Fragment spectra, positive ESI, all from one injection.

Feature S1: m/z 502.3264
1) moz: 443.253; i: 100; ann: C21H41NaO6P+ (C3H9N lost)
2) moz: 444.256; i: 22
3) moz: 104.106; i: 21; ann: C5H14NO+
4) moz: 445.265; i: 15; ann: C21H43NaO6P+ (C3H7N lost)
5) moz: 502.327; i: 13; ann: C24H50NNaO6P+ (precursor)
6) moz: 459.247; i: 10
7) moz: 184.073; i: 7
8) moz: 146.982; i: 6; ann: C2H5NaO4P+
9) moz: 136.931; i: 5
10) moz: 339.290; i: 4
11) moz: 475.213; i: 4
12) moz: 460.250; i: 3
13) moz: 399.226; i: 2; ann: C19H37NaO5P+
14) moz: 266.285; i: 2
Level 3: C24H50NO6P | [M+Na]+ | LPC O-16:1 or isomer. Belongs to ether lysophosphatidylcholine. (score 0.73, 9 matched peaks). tR 8.9 min.

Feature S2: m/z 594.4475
1) moz: 184.073; i: 100; ann: C5H15NO4P+
2) moz: 411.382; i: 42; ann: C26H51O3+
3) moz: 594.444; i: 28; ann: C31H65NO7P+ (precursor)
4) moz: 313.203; i: 26
5) moz: 104.105; i: 18; ann: C5H14NO+
6) moz: 331.215; i: 13
7) moz: 185.075; i: 12
8) moz: 295.194; i: 11
9) moz: 412.386; i: 8
10) moz: 125.000; i: 8; ann: C2H6O4P+
11) moz: 576.434; i: 7; ann: C31H63NO6P+ (H2O lost)
12) moz: 424.376; i: 7; ann: C26H50NO3+
13) moz: 173.019; i: 7; ann: C3H10O6P+
14) moz: 155.008; i: 6
Level 3: LPC 23:0 | C31H64NO7P | [M+H]+. The spectrum gives chain length, not branching or attachment site. tR 11.4 min.

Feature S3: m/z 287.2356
1) moz: 105.069; i: 100; ann: C8H9+
2) moz: 131.084; i: 83; ann: C10H11+
3) moz: 287.237; i: 30; ann: C20H31O+ (precursor)
4) moz: 269.223; i: 23; ann: C20H29+ (H2O lost)
5) moz: 157.101; i: 22; ann: C12H13+
6) moz: 175.116; i: 21
7) moz: 143.083; i: 20
8) moz: 161.093; i: 19
9) moz: 203.179; i: 19; ann: C15H23+ (C5H8O lost)
10) moz: 199.151; i: 18
11) moz: 129.071; i: 18
12) moz: 147.114; i: 18
13) moz: 117.069; i: 18; ann: C9H9+
14) moz: 243.214; i: 15
Composition C20H31O+; not identified further. tR 10.9 min.

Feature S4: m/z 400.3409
1) moz: 400.341; i: 100; ann: C23H46NO4+ (precursor)
2) moz: 341.267; i: 24; ann: C20H37O4+ (C3H9N lost)
3) moz: 144.102; i: 18; ann: C7H14NO2+
4) moz: 337.203; i: 9
5) moz: 136.929; i: 9
6) moz: 239.236; i: 7; ann: C16H31O+
7) moz: 319.193; i: 7
8) moz: 338.208; i: 5
9) moz: 192.961; i: 5
10) moz: 342.272; i: 4
11) moz: 320.199; i: 4
12) moz: 154.942; i: 3
13) moz: 210.966; i: 3
14) moz: 257.248; i: 3; ann: C16H33O2+
Composition C23H46NO4+; not identified further. Likely class: Fatty Acyls. tR 9.2 min.

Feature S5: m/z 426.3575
1) moz: 426.358; i: 100; ann: C25H48NO4+ (precursor)
2) moz: 144.101; i: 12; ann: C7H14NO2+
3) moz: 367.283; i: 11; ann: C22H39O4+ (C3H9N lost)
4) moz: 265.253; i: 4; ann: C18H33O+
5) moz: 135.118; i: 4
6) moz: 283.189; i: 4; ann: C16H27O4+
7) moz: 269.174; i: 3; ann: C15H25O4+
8) moz: 247.243; i: 3
9) moz: 177.164; i: 3; ann: C13H21+
10) moz: 109.101; i: 3; ann: C8H13+
11) moz: 184.074; i: 3
12) moz: 368.287; i: 3
13) moz: 311.220; i: 2; ann: C18H31O4+
14) moz: 149.132; i: 2; ann: C11H17+
Composition C25H48NO4+; not identified further. Likely class: Fatty Acyls. tR 9.5 min.

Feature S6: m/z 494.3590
1) moz: 322.347; i: 100; ann: C22H44N+
2) moz: 184.074; i: 39
3) moz: 323.350; i: 25
4) moz: 340.357; i: 24; ann: C22H46NO+
5) moz: 494.358; i: 19; ann: C25H53NO6P+ (precursor)
6) moz: 420.324; i: 10; ann: C22H47NO4P+ (C3H6O2 lost)
7) moz: 104.106; i: 9; ann: C5H14NO+
8) moz: 341.357; i: 7
9) moz: 155.009; i: 7; ann: C3H8O5P+
10) moz: 476.345; i: 6; ann: C25H51NO5P+ (H2O lost)
11) moz: 331.177; i: 5
12) moz: 98.983; i: 4; ann: H4O4P+
13) moz: 324.352; i: 3
14) moz: 354.271; i: 3
Ion C25H53NO6P+, likely [M+H]+ of C25H52NO6P; structure open. Likely class: Glycerophospholipids. tR 10.4 min.

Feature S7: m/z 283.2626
1) moz: 135.116; i: 100; ann: C10H15+
2) moz: 149.131; i: 64; ann: C11H17+
3) moz: 109.101; i: 55; ann: C8H13+
4) moz: 107.084; i: 52; ann: C8H11+
5) moz: 121.101; i: 49; ann: C9H13+
6) moz: 163.148; i: 45
7) moz: 139.112; i: 41; ann: C9H15O+
8) moz: 177.164; i: 40
9) moz: 111.079; i: 39; ann: C7H11O+
10) moz: 167.142; i: 38; ann: C11H19O+
11) moz: 181.156; i: 29
12) moz: 91.055; i: 28; ann: C7H7+
13) moz: 191.178; i: 27
14) moz: 247.239; i: 25; ann: C18H31+ (2 H2O lost)
Ion C18H35O2+, likely [M+H]+ of C18H34O2; structure open. tR 11.5 min.

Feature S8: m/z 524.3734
1) moz: 184.075; i: 100; ann: C12H10NO+
2) moz: 524.372; i: 26; ann: C26H55NO7P+ (precursor)
3) moz: 104.107; i: 22; ann: C5H14NO+
4) moz: 341.305; i: 18; ann: C21H41O3+
5) moz: 185.077; i: 8
6) moz: 125.000; i: 8; ann: C2H6O4P+
7) moz: 506.360; i: 5; ann: C26H53NO6P+ (H2O lost)
8) moz: 342.308; i: 3
9) moz: 258.110; i: 3
10) moz: 166.062; i: 2; ann: C5H13NO3P+
11) moz: 155.010; i: 2
12) moz: 507.362; i: 2
13) moz: 354.300; i: 1
14) moz: 98.984; i: 1; ann: H4O4P+
C26H54NO7P, seen as [M+H]+: LPC 18:0. Branching and the place of the chain on the backbone are not determined. Compound class: lysophosphatidylcholine. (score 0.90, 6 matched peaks). tR 9.4 min.

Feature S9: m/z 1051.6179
1) moz: 341.305; i: 100
2) moz: 526.313; i: 61
3) moz: 421.270; i: 30
4) moz: 508.302; i: 27
5) moz: 342.307; i: 25
6) moz: 184.073; i: 20; ann: C5H15NO4P+
7) moz: 527.316; i: 17
8) moz: 524.369; i: 15
9) moz: 354.300; i: 10; ann: C21H40NO3+
10) moz: 155.010; i: 9; ann: C3H8O5P+
11) moz: 422.273; i: 9
12) moz: 260.052; i: 7
13) moz: 509.306; i: 7
14) moz: 106.049; i: 7; ann: C3H8NO3+
Composition C48H97N2O18P2+; not identified further. Likely class: Glycerophospholipids. tR 9.3 min.

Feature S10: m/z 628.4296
1) moz: 569.356; i: 100; ann: C29H55NaO7P+ (C3H9N lost)
2) moz: 570.359; i: 32
3) moz: 628.427; i: 31; ann: C32H64NNaO7P+ (precursor)
4) moz: 104.106; i: 24; ann: C5H14NO+
5) moz: 146.981; i: 18; ann: C2H5NaO4P+
6) moz: 423.380; i: 11
7) moz: 369.211; i: 6
8) moz: 571.362; i: 6
9) moz: 343.190; i: 4
10) moz: 424.382; i: 4
11) moz: 347.189; i: 3
12) moz: 543.344; i: 3
13) moz: 344.198; i: 3
14) moz: 349.208; i: 2
[M+Na]+ of LPC 24:1, C32H64NO7P. tR 11.1 min.

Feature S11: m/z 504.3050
1) moz: 461.262; i: 100; ann: C21H43NaO7P+ (C2H5N lost)
2) moz: 341.302; i: 33; ann: C21H41O3+
3) moz: 462.264; i: 23
4) moz: 444.256; i: 18
5) moz: 504.303; i: 17; ann: C23H48NNaO7P+ (precursor)
6) moz: 443.253; i: 17; ann: C21H41NaO6P+ (C2H7NO lost)
7) moz: 195.002; i: 16; ann: C3H9NaO6P+
8) moz: 342.306; i: 10
9) moz: 381.298; i: 7; ann: C21H42NaO4+
10) moz: 120.966; i: 6
11) moz: 477.228; i: 6
12) moz: 495.240; i: 5
13) moz: 145.997; i: 5; ann: C2H6NNaO3P+
14) moz: 184.071; i: 5
Tentative: LPE 18:0 (C23H48NO7P, [M+Na]+). Compound class: lysophosphatidylethanolamine. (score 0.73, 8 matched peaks). tR 9.5 min.

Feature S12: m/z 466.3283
1) moz: 294.315; i: 100; ann: C20H40N+
2) moz: 312.324; i: 26; ann: C20H42NO+
3) moz: 295.318; i: 24
4) moz: 466.326; i: 12; ann: C23H49NO6P+ (precursor)
5) moz: 448.317; i: 9; ann: C23H47NO5P+ (H2O lost)
6) moz: 392.290; i: 8; ann: C20H43NO4P+ (C3H6O2 lost)
7) moz: 155.010; i: 8; ann: C3H8O5P+
8) moz: 313.327; i: 7
9) moz: 142.025; i: 4
10) moz: 98.984; i: 3
11) moz: 296.320; i: 3
12) moz: 449.317; i: 3
13) moz: 393.292; i: 2
14) moz: 292.298; i: 2
Composition C23H49NO6P+; not identified further. Likely class: Glycerophospholipids. tR 9.6 min.

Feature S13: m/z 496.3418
1) moz: 184.075; i: 100; ann: C12H10NO+
2) moz: 185.076; i: 15
3) moz: 125.000; i: 12; ann: C2H6O4P+
4) moz: 313.273; i: 6; ann: C19H37O3+
5) moz: 496.337; i: 2; ann: C24H51NO7P+ (precursor)
6) moz: 186.077; i: 2
7) moz: 104.106; i: 2
8) moz: 166.062; i: 1
9) moz: 98.983; i: 1
10) moz: 314.277; i: 1
Composition C24H51NO7P+; not identified further. Likely class: Glycerophospholipids. tR 8.5 min.

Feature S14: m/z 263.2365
1) moz: 263.236; i: 100; ann: C18H31O+ (precursor)
2) moz: 161.133; i: 81; ann: C12H17+
3) moz: 107.084; i: 65; ann: C8H11+
4) moz: 105.067; i: 56
5) moz: 91.053; i: 56; ann: C7H7+
6) moz: 163.148; i: 51; ann: C12H19+
7) moz: 245.225; i: 49; ann: C18H29+ (H2O lost)
8) moz: 95.084; i: 49; ann: C7H11+
9) moz: 135.116; i: 46; ann: C10H15+
10) moz: 121.102; i: 45; ann: C9H13+
11) moz: 147.116; i: 44; ann: C11H15+
12) moz: 93.071; i: 41; ann: C7H9+
13) moz: 119.085; i: 34; ann: C9H11+
14) moz: 96.090; i: 31
Composition C18H31O+; not identified further. tR 10.9 min.

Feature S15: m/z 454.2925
1) moz: 280.299; i: 100; ann: C19H38N+
2) moz: 313.272; i: 100; ann: C19H37O3+
3) moz: 281.302; i: 36
4) moz: 298.308; i: 30; ann: C19H40NO+
5) moz: 314.276; i: 25
6) moz: 155.010; i: 20; ann: C3H8O5P+
7) moz: 299.311; i: 18
8) moz: 282.277; i: 17; ann: C18H36NO+
9) moz: 452.317; i: 14
10) moz: 378.279; i: 14
11) moz: 435.308; i: 10
12) moz: 239.240; i: 8
13) moz: 434.302; i: 8
14) moz: 337.209; i: 7
Composition C21H45NO7P+; not identified further. Likely class: Glycerophospholipids. tR 9.2 min.

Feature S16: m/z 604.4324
1) moz: 184.072; i: 100; ann: C5H15NO4P+
2) moz: 604.429; i: 28; ann: C32H63NO7P+ (precursor)
3) moz: 104.106; i: 21; ann: C5H14NO+
4) moz: 421.364; i: 14; ann: C27H49O3+
5) moz: 341.303; i: 9; ann: C21H41O3+
6) moz: 185.076; i: 7
7) moz: 173.020; i: 7; ann: C3H10O6P+
8) moz: 586.420; i: 6; ann: C32H61NO6P+ (H2O lost)
9) moz: 155.009; i: 6; ann: C3H8O5P+
10) moz: 350.256; i: 5
11) moz: 342.307; i: 5
12) moz: 422.368; i: 5
13) moz: 308.138; i: 4; ann: C16H23NO3P+
14) moz: 166.068; i: 4
Fragments are those of a lysophosphatidylcholine. Mass fits LPC 24:2, C32H62NO7P, as [M+H]+. Double-bond position and branching are not determined. tR 10.6 min.

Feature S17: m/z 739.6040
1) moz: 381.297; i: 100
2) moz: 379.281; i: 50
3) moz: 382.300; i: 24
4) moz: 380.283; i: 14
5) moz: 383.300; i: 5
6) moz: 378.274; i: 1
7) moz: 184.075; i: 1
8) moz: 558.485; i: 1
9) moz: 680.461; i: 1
Composition C42H84NaO8+; not identified further. tR 11.4 min.

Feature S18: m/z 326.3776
1) moz: 326.378; i: 100; ann: C22H48N+ (precursor)
2) moz: 186.221; i: 24; ann: C12H28N+
3) moz: 187.225; i: 3
4) moz: 184.203; i: 2
Didecyl-dimethylammonium, CCCCCCCCCC[N+](C)(C)CCCCCCCCCC or a close isomer (C22H48N, [M]+). Likely class: Organonitrogen compounds. tR 10.1 min.
Candidates for C22H48N [M]+, with the chance of each: 96% Didecyl-dimethylammonium, CCCCCCCCCC[N+](C)(C)CCCCCCCCCC | 4% none of these

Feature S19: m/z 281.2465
1) moz: 133.100; i: 100; ann: C10H13+
2) moz: 119.085; i: 96; ann: C9H11+
3) moz: 95.084; i: 79; ann: C7H11+
4) moz: 147.116; i: 78; ann: C11H15+
5) moz: 109.100; i: 67; ann: C8H13+
6) moz: 107.085; i: 63; ann: C8H11+
7) moz: 245.225; i: 58; ann: C18H29+ (2 H2O lost)
8) moz: 161.132; i: 57
9) moz: 105.069; i: 49; ann: C8H9+
10) moz: 135.115; i: 45; ann: C10H15+
11) moz: 175.148; i: 45
12) moz: 163.147; i: 41; ann: C12H19+
13) moz: 189.162; i: 36
14) moz: 91.054; i: 35; ann: C7H7+
Composition C18H33O2+; not identified further. tR 10.9 min.

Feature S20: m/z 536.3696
1) moz: 184.073; i: 100; ann: C5H15NO4P+
2) moz: 536.368; i: 18; ann: C27H55NO7P+ (precursor)
3) moz: 104.106; i: 17; ann: C5H14NO+
4) moz: 185.075; i: 12
5) moz: 341.306; i: 7
6) moz: 518.358; i: 6; ann: C27H53NO6P+ (H2O lost)
7) moz: 353.304; i: 5; ann: C22H41O3+
8) moz: 534.391; i: 4
9) moz: 477.236; i: 4
10) moz: 258.110; i: 4
11) moz: 105.111; i: 3
12) moz: 124.999; i: 3
13) moz: 106.054; i: 3
14) moz: 459.216; i: 3
lysophosphatidylcholine; LPC 19:1; C27H54NO7P; [M+H]+. Double-bond position and branching are not determined. tR 9.3 min.

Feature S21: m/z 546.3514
1) moz: 184.072; i: 100
2) moz: 341.304; i: 79; ann: C21H41O3+
3) moz: 146.981; i: 53; ann: C2H5NaO4P+
4) moz: 477.227; i: 37
5) moz: 487.278; i: 30; ann: C23H45NaO7P+ (C3H9N lost)
6) moz: 459.216; i: 20
7) moz: 461.262; i: 20; ann: C21H43NaO7P+ (C5H11N lost)
8) moz: 342.307; i: 19
9) moz: 546.350; i: 16; ann: C26H54NNaO7P+ (precursor)
10) moz: 495.239; i: 13
11) moz: 488.281; i: 13
12) moz: 104.105; i: 12; ann: C5H14NO+
13) moz: 478.235; i: 12
14) moz: 485.261; i: 9
Composition C26H54NNaO7P+; not identified further. Likely class: Glycerophospholipids. tR 9.3 min.

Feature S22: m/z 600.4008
1) moz: 184.073; i: 100; ann: C5H15NO4P+
2) moz: 600.398; i: 41
3) moz: 341.303; i: 34; ann: C21H41O3+
4) moz: 104.106; i: 22; ann: C5H14NO+
5) moz: 258.107; i: 8; ann: C8H21NO6P+
6) moz: 283.261; i: 8; ann: C18H35O2+
7) moz: 185.074; i: 8
8) moz: 173.026; i: 8
9) moz: 155.008; i: 7
10) moz: 186.078; i: 7
11) moz: 418.331; i: 7; ann: C26H44NO3+
12) moz: 582.388; i: 7; ann: C32H57NO6P+ (H2O lost)
13) moz: 417.339; i: 6
14) moz: 163.155; i: 6
Lipid: LPC 24:4 (C32H58NO7P, [M+H]+). Double-bond position and branching are not determined. tR 9.7 min.

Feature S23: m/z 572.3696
1) moz: 184.073; i: 100; ann: C5H15NO4P+
2) moz: 572.368; i: 21; ann: C30H55NO7P+ (precursor)
3) moz: 511.276; i: 18
4) moz: 104.106; i: 16; ann: C5H14NO+
5) moz: 512.281; i: 8
6) moz: 185.075; i: 8
7) moz: 124.997; i: 6
8) moz: 570.355; i: 5
9) moz: 337.205; i: 5
10) moz: 513.291; i: 5; ann: C27H46O7P+ (C3H9N lost)
11) moz: 389.302; i: 5; ann: C25H41O3+
12) moz: 355.217; i: 4
13) moz: 554.361; i: 4; ann: C30H53NO6P+ (H2O lost)
14) moz: 365.300; i: 4
[M+H]+ of LPC 22:4, C30H54NO7P. tR 9.1 min.

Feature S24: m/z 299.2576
1) moz: 147.116; i: 100; ann: C11H15+
2) moz: 133.101; i: 92; ann: C10H13+
3) moz: 109.100; i: 77; ann: C8H13+
4) moz: 95.085; i: 73; ann: C7H11+
5) moz: 105.070; i: 68; ann: C8H9+
6) moz: 161.132; i: 63; ann: C12H17+
7) moz: 121.101; i: 54; ann: C9H13+
8) moz: 107.085; i: 50; ann: C8H11+
9) moz: 149.133; i: 46; ann: C11H17+
10) moz: 175.147; i: 43
11) moz: 119.084; i: 43; ann: C9H11+
12) moz: 135.117; i: 37; ann: C10H15+
13) moz: 123.116; i: 32; ann: C9H15+
14) moz: 91.053; i: 31; ann: C7H7+
Composition C18H35O3+; not identified further. tR 9.1 min.

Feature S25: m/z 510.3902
1) moz: 184.072; i: 100; ann: C5H15NO4P+
2) moz: 510.390; i: 84; ann: C26H57NO6P+ (precursor)
3) moz: 104.107; i: 69; ann: C5H14NO+
4) moz: 367.319; i: 55; ann: C23H43O3+
5) moz: 124.999; i: 40; ann: C2H6O4P+
6) moz: 508.374; i: 37
7) moz: 368.324; i: 24
8) moz: 341.305; i: 19; ann: C21H41O3+
9) moz: 338.305; i: 17
10) moz: 181.025; i: 15; ann: C5H10O5P+
11) moz: 336.327; i: 14
12) moz: 166.061; i: 14; ann: C5H13NO3P+
13) moz: 155.009; i: 13; ann: C3H8O5P+
14) moz: 240.100; i: 13
Ion C26H57NO6P+, likely [M+H]+ of C26H56NO6P; structure open. Likely class: Glycerophospholipids. tR 9.6 min.

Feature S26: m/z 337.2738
1) moz: 337.273; i: 100; ann: C21H37O3+ (precursor)
2) moz: 133.100; i: 51; ann: C10H13+
3) moz: 95.085; i: 37; ann: C7H11+
4) moz: 109.099; i: 36
5) moz: 123.115; i: 31; ann: C9H15+
6) moz: 147.116; i: 27; ann: C11H15+
7) moz: 93.070; i: 26; ann: C7H9+
8) moz: 121.103; i: 24
9) moz: 263.240; i: 24
10) moz: 175.148; i: 22; ann: C13H19+
11) moz: 135.115; i: 21
12) moz: 91.051; i: 18
13) moz: 119.082; i: 18
14) moz: 245.227; i: 16; ann: C18H29+ (C3H8O3 lost)
Composition C21H37O3+; not identified further. tR 10.1 min.

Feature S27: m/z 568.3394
1) moz: 184.073; i: 100
2) moz: 104.106; i: 18; ann: C5H14NO+
3) moz: 568.337; i: 16; ann: C30H51NO7P+ (precursor)
4) moz: 185.076; i: 7
5) moz: 124.999; i: 7; ann: C2H6O4P+
6) moz: 507.246; i: 4
7) moz: 550.330; i: 3
8) moz: 258.109; i: 2
9) moz: 166.061; i: 2
10) moz: 508.248; i: 2
11) moz: 186.078; i: 2
12) moz: 385.273; i: 1
13) moz: 105.109; i: 1
14) moz: 146.980; i: 1
[M+H]+ of LPC 22:6, C30H50NO7P (rule-based lipid annotation). tR 8.6 min.

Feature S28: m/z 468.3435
1) moz: 294.315; i: 100; ann: C20H40N+
2) moz: 98.983; i: 27; ann: H4O4P+
3) moz: 295.317; i: 26
4) moz: 312.325; i: 26; ann: C20H42NO+
5) moz: 155.010; i: 16; ann: C3H8O5P+
6) moz: 466.324; i: 14
7) moz: 327.325; i: 10; ann: C21H43O2+
8) moz: 425.300; i: 9; ann: C21H46O6P+ (C2H5N lost)
9) moz: 173.020; i: 8; ann: C3H10O6P+
10) moz: 184.073; i: 7; ann: C5H15NO4P+
11) moz: 293.294; i: 7
12) moz: 392.291; i: 7; ann: C20H43NO4P+ (C3H8O2 lost)
13) moz: 296.322; i: 6
14) moz: 327.291; i: 6
Composition C23H51NO6P+; not identified further. Likely class: Glycerophospholipids. tR 9.6 min.

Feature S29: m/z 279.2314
1) moz: 109.100; i: 100; ann: C8H13+
2) moz: 95.084; i: 51; ann: C7H11+
3) moz: 133.099; i: 43; ann: C10H13+
4) moz: 93.068; i: 40; ann: C7H9+
5) moz: 123.114; i: 35
6) moz: 147.118; i: 33; ann: C11H15+
7) moz: 163.149; i: 27; ann: C12H19+
8) moz: 137.130; i: 25
9) moz: 121.100; i: 22; ann: C9H13+
10) moz: 105.071; i: 22
11) moz: 149.132; i: 21; ann: C11H17+
12) moz: 107.084; i: 21; ann: C8H11+
13) moz: 131.085; i: 20; ann: C10H11+
14) moz: 159.116; i: 19
Composition C18H31O2+; not identified further. tR 10.4 min.

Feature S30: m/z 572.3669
1) moz: 513.293; i: 100; ann: C25H47NaO7P+ (C3H9N lost)
2) moz: 572.368; i: 33; ann: C28H56NNaO7P+ (precursor)
3) moz: 514.297; i: 31
4) moz: 104.105; i: 26; ann: C5H14NO+
5) moz: 146.981; i: 21; ann: C2H5NaO4P+
6) moz: 367.318; i: 17
7) moz: 184.071; i: 6
8) moz: 368.320; i: 5
9) moz: 515.296; i: 5
10) moz: 512.278; i: 3
11) moz: 469.264; i: 3
12) moz: 369.316; i: 3
13) moz: 511.276; i: 3
14) moz: 516.303; i: 2
Ion C28H56NNaO7P+, likely [M+Na]+ of C28H56NO7P; structure open. Likely class: Glycerophospholipids. tR 9.6 min.

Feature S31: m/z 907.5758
1) moz: 454.292; i: 100
2) moz: 313.274; i: 83
3) moz: 436.282; i: 27
4) moz: 455.295; i: 20
5) moz: 314.276; i: 18
6) moz: 393.239; i: 8
7) moz: 282.279; i: 6; ann: C18H36NO+
8) moz: 437.287; i: 5
9) moz: 216.062; i: 4; ann: C5H15NO6P+
10) moz: 456.297; i: 4
11) moz: 315.278; i: 2
12) moz: 394.245; i: 2
13) moz: 155.010; i: 1
14) moz: 198.051; i: 1
Composition C42H89N2O14P2+; not identified further. Likely class: Glycerophospholipids. tR 8.6 min.

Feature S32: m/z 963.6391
1) moz: 482.324; i: 100
2) moz: 341.305; i: 73
3) moz: 464.313; i: 23
4) moz: 483.327; i: 20
5) moz: 342.307; i: 16
6) moz: 421.271; i: 8
7) moz: 465.316; i: 5
8) moz: 484.329; i: 5
9) moz: 216.062; i: 4; ann: C5H15NO6P+
10) moz: 310.309; i: 4
11) moz: 480.343; i: 2
12) moz: 343.310; i: 2
13) moz: 422.273; i: 2
14) moz: 155.011; i: 2
Composition C46H97N2O14P2+; not identified further. Likely class: Glycerophospholipids. tR 9.4 min.

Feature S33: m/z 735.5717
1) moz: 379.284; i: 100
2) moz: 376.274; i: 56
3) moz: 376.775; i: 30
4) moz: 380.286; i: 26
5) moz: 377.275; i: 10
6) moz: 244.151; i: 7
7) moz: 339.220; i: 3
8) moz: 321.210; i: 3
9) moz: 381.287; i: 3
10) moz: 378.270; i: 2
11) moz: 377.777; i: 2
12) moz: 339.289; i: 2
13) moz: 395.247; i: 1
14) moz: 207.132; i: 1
Composition C42H80NaO8+; not identified further. Likely class: Glycerolipids. tR 10.8 min.

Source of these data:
Source: Mus musculus
Acquired on: maXis
Study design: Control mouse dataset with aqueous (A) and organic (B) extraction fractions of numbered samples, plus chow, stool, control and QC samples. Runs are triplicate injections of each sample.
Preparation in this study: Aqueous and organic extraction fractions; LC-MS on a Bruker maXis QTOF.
Extract: aqueous
Title: Mouse dataset
